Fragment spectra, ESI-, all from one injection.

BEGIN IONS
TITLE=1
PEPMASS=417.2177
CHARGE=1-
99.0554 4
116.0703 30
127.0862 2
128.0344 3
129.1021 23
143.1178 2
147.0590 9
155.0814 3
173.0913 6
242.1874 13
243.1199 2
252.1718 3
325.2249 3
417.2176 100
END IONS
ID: Likely formula C18H34N4O5S ([M-H]-, ion C18H33N4O5S-). tR 3.9 min. CE 40.
Peak assignments: 417.2176 = C18H33N4O5S- (precursor) | 252.1718 = C10H26N3O2S- | 173.0913 = C7H13N2O3- | 155.0814 = C7H11N2O2- | 147.0590 = C5H11N2OS- | 143.1178 = C7H15N2O- | 129.1021 = C6H13N2O- | 128.0344 = C5H6NO3- | 127.0862 = C6H11N2O- | 116.0703 = C5H10NO2- | 99.0554 = C4H7N2O-

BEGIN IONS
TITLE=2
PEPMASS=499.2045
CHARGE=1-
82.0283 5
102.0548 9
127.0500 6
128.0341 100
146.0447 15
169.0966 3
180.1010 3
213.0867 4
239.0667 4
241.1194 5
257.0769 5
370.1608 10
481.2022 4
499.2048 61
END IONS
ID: Ion formula C21H31N4O10-; adduct and structure open. tR 3.9 min. CE 40.
Peak assignments: 499.2048 = C21H31N4O10- (precursor) | 370.1608 = C16H24N3O7- | 257.0769 = C10H13N2O6- | 146.0447 = C5H8NO4- | 128.0341 = C5H6NO3- | 127.0500 = C5H7N2O2- | 102.0548 = C4H8NO2- | 82.0283 = C4H4NO-

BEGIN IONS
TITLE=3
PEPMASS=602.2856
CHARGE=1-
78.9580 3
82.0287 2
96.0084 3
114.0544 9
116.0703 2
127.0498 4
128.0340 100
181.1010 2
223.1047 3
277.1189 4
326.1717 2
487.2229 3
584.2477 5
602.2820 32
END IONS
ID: Likely formula C29H41N5O9 ([M-H]-, ion C29H40N5O9-). tR 3.9 min. CE 40.
Peak assignments: 602.2820 = C29H40N5O9- (precursor) | 128.0340 = C5H6NO3- | 127.0498 = C5H7N2O2- | 114.0544 = C5H8NO2-
Structure candidates for C29H41N5O9 [M-H]-, most likely first: beta-casochemotide-1, CC(C)C(NC(=O)C1CCCN1C(=O)C(N)Cc1ccc(O)cc1)C(=O)NC(CCC(=O)O)C(=O)N1CCCC1C(=O)O 0.30 | none of these 0.70

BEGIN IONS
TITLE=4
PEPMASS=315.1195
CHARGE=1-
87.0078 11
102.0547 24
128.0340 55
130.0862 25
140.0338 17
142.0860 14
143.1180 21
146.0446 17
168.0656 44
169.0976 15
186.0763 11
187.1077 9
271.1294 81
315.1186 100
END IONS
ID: Ion formula C13H19N2O7-; adduct and structure open. tR 3.9 min. CE 40.
Peak assignments: 315.1186 = C13H19N2O7- (precursor) | 271.1294 = C12H19N2O5- loss of CO2 | 187.1077 = C8H15N2O3- | 186.0763 = C8H12NO4- | 169.0976 = C8H13N2O2- | 168.0656 = C8H10NO3- | 146.0446 = C5H8NO4- | 143.1180 = C7H15N2O- | 142.0860 = C7H12NO2- | 140.0338 = C6H6NO3- | 130.0862 = C6H12NO2- | 128.0340 = C5H6NO3- | 102.0547 = C4H8NO2- | 87.0078 = C3H3O3-

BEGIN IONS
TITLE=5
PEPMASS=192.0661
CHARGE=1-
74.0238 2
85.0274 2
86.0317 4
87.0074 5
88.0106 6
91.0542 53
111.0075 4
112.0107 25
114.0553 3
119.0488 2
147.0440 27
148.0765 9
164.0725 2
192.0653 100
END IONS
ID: Ion formula C10H10NO3-; adduct and structure open. tR 3.9 min. CE 40.
Peak assignments: 192.0653 = C10H10NO3- (precursor) | 148.0765 = C9H10NO- loss of CO2 | 147.0440 = C9H7O2- loss of CH3NO | 119.0488 = C8H7O- loss of C2H3NO2 | 111.0075 = C5H3O3- loss of C5H7N | 91.0542 = C7H7- | 87.0074 = C3H3O3- | 85.0274 = C4H5O2- | 74.0238 = C2H4NO2-

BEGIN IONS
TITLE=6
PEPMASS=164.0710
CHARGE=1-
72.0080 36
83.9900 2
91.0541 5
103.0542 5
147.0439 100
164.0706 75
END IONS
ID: Ion formula C9H10NO2-; adduct and structure open. tR 3.9 min. CE 40.
Peak assignments: 164.0706 = C9H10NO2- (precursor) | 147.0439 = C9H7O2- loss of NH3 | 103.0542 = C8H7- loss of CH3NO2 | 91.0541 = C7H7- loss of C2H3NO2 | 72.0080 = C2H2NO2- loss of C7H8

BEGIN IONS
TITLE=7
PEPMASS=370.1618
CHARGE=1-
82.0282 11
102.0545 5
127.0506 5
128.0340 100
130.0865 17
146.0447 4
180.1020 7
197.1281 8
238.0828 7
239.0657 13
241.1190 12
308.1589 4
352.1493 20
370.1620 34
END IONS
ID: Likely formula C16H25N3O7 ([M-H]-, ion C16H24N3O7-). tR 3.9 min. CE 40.
Peak assignments: 370.1620 = C16H24N3O7- (precursor) | 352.1493 = C16H22N3O6- loss of H2O | 308.1589 = C15H22N3O4- loss of CH2O3 | 241.1190 = C11H17N2O4- | 239.0657 = C10H11N2O5- | 197.1281 = C10H17N2O2- | 180.1020 = C10H14NO2- | 146.0447 = C5H8NO4- | 130.0865 = C6H12NO2- | 128.0340 = C5H6NO3- | 127.0506 = C5H7N2O2- | 102.0545 = C4H8NO2- | 82.0282 = C4H4NO-

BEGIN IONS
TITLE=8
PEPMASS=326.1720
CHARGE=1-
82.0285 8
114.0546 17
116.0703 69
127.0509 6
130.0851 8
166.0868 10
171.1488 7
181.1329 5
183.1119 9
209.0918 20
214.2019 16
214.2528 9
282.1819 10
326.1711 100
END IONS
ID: Ion formula C15H24N3O5-; adduct and structure open. tR 3.9 min. CE 40.
Peak assignments: 326.1711 = C15H24N3O5- (precursor) | 282.1819 = C14H24N3O3- loss of CO2 | 209.0918 = C10H13N2O3- | 183.1119 = C9H15N2O2- | 181.1329 = C10H17N2O- | 171.1488 = C9H19N2O- | 166.0868 = C9H12NO2- | 130.0851 = C6H12NO2- | 127.0509 = C5H7N2O2- | 116.0703 = C5H10NO2- | 114.0546 = C5H8NO2- | 82.0285 = C4H4NO-
